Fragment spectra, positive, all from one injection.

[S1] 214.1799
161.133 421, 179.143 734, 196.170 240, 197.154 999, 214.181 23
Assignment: Ion formula C12H24NO2+; adduct and structure open. Observed at 65.0 min. CE 35.
Peaks:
m/z 161.133 C12H17+ (2 H2O + NH3 lost)
m/z 179.143 C12H19O+ (H2O + NH3 lost)
m/z 196.170 C12H22NO+ (H2O lost)
m/z 197.154 C12H21O2+ (NH3 lost)
m/z 214.181 C12H24NO2+ (precursor)

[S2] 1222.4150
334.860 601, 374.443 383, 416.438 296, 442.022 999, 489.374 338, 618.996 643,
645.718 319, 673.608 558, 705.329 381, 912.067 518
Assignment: Unknown. Observed at 68.5 min. CE 35.

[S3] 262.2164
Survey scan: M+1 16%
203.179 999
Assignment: Ion formula C17H28NO+; adduct and structure open. Another ion of the same compound would help confirm this. Observed at 69.4 min. CE 35.
Peaks:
m/z 203.179 C15H23+ (C2H5NO lost)

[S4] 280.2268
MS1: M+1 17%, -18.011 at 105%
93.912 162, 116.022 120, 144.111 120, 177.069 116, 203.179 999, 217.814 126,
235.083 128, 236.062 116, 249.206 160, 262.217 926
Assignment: Ion formula C17H30NO2+; adduct and structure open. Observed at 69.5 min. CE 35.
Peaks:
m/z 203.179 C15H23+ (C2H7NO2 lost)
m/z 262.217 C17H28NO+ (H2O lost)

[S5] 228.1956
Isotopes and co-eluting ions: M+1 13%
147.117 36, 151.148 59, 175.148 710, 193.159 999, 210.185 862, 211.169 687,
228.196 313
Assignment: Ion C13H26NO2+, likely [M+H]+ of C13H25NO2; structure open. Likely class: Fatty Acyls. Observed at 70.2 min. CE 35.
Peaks:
m/z 151.148 C11H19+ (C2H7NO2 lost)
m/z 175.148 C13H19+ (2 H2O + NH3 lost)
m/z 193.159 C13H21O+ (H2O + NH3 lost)
m/z 210.185 C13H24NO+ (H2O lost)
m/z 211.169 C13H23O2+ (NH3 lost)
m/z 228.196 C13H26NO2+ (precursor)
Candidates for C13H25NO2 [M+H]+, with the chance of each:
52% 13-aminotridec-8-enoic acid, NCCCCC=CCCCCCCC(=O)O
48% not listed

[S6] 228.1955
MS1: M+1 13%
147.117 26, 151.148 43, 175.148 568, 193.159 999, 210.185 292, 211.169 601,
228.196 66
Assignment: Ion formula C13H26NO2+; adduct and structure open. Observed at 70.9 min. CE 35.
Peaks:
m/z 151.148 C11H19+ (C2H7NO2 lost)
m/z 175.148 C13H19+ (2 H2O + NH3 lost)
m/z 193.159 C13H21O+ (H2O + NH3 lost)
m/z 210.185 C13H24NO+ (H2O lost)
m/z 211.169 C13H23O2+ (NH3 lost)
m/z 228.196 C13H26NO2+ (precursor)

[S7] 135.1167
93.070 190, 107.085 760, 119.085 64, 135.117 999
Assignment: Ion formula C10H15+; adduct and structure open. Observed at 71.0 min. CE 35.
Peaks:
m/z 93.070 C7H9+ (C3H6 lost)
m/z 107.085 C8H11+ (C2H4 lost)
m/z 119.085 C9H11+ (CH4 lost)
m/z 135.117 C10H15+ (precursor)
Candidates, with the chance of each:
12% Carveol, C=C(C)C1CC=C(C)C(O)C1 as [M+H-H2O]+
7% Pinocarveol, C=C1C(O)CC2CC1C2(C)C as [M+H-H2O]+
6% Myrtenol, CC1(C)C2CC=C(CO)C1C2 as [M+H-H2O]+
4% p-Mentha-1,3,8-triene, C=C(C)C1=CC=C(C)CC1 as [M+H]+
4% C=C(C)C1CCC(C)=CC1O as [M+H-H2O]+
67% not listed

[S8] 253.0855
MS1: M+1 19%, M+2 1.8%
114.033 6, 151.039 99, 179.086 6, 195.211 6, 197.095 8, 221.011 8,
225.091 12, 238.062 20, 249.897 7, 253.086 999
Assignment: Ion formula C16H13O3+; adduct and structure open. Observed at 73.5 min. CE 35.
Peaks:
m/z 151.039 C8H7O3+
m/z 179.086 C14H11+ (C2H2O3 lost)
m/z 197.095 C14H13O+ (C2O2 lost)
m/z 225.091 C15H13O2+ (CO lost)
m/z 238.062 C15H10O3+•
m/z 253.086 C16H13O3+ (precursor)

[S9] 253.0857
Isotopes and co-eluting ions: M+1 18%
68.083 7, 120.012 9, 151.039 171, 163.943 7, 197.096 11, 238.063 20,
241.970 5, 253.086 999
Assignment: Ion formula C16H13O3+; adduct and structure open. Observed at 75.0 min. CE 35.
Peaks:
m/z 151.039 C8H7O3+
m/z 197.096 C14H13O+ (C2O2 lost)
m/z 238.063 C15H10O3+•
m/z 253.086 C16H13O3+ (precursor)

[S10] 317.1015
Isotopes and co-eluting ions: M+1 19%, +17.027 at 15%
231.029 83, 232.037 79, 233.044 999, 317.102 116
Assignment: Ion formula C17H17O6+; adduct and structure open. Likely class: Coumarins and derivatives. Observed at 75.5 min. CE 35.
Peaks:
m/z 231.029 C12H7O5+ (C5H10O lost)
m/z 233.044 C12H9O5+ (C5H8O lost)
m/z 317.102 C17H17O6+ (precursor)

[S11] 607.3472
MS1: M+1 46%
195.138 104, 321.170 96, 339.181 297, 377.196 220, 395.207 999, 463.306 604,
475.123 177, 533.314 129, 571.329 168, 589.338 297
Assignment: Formula only (level 4): ion C33H51O10+; adduct uncertain. Observed at 76.3 min. CE 35.
Peaks:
m/z 195.138 C12H19O2+
m/z 321.170 C18H25O5+
m/z 339.181 C18H27O6+
m/z 377.196 C21H29O6+
m/z 395.207 C21H31O7+
m/z 463.306 C27H43O6+
m/z 571.329 C33H47O8+ (2 H2O lost)
m/z 589.338 C33H49O9+ (H2O lost)

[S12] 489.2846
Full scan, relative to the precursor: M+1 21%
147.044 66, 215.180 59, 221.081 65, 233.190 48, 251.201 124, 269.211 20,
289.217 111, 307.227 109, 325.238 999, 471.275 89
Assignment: Best ion formula, uncertain: C28H41O7+. Observed at 77.2 min. CE 35.
Peaks:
m/z 147.044 C9H7O2+
m/z 215.180 C16H23+
m/z 221.081 C12H13O4+
m/z 233.190 C16H25O+
m/z 251.201 C16H27O2+
m/z 289.217 C19H29O2+
m/z 307.227 C19H31O3+
m/z 325.238 C19H33O4+
m/z 471.275 C28H39O6+ (H2O lost)

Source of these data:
Listed for the study as a whole: Petroselinum crispum, blank sample
Mass spectrometer: LTQ-FT (Thermo Fisher Scientific)
Sample metadata: treatment: greenhouse grown, 15N labeled; organism: Petroselinum crispum; cultivar: Paramount; tissue: shoot
Title: LC-MS analysis of parsley
Repository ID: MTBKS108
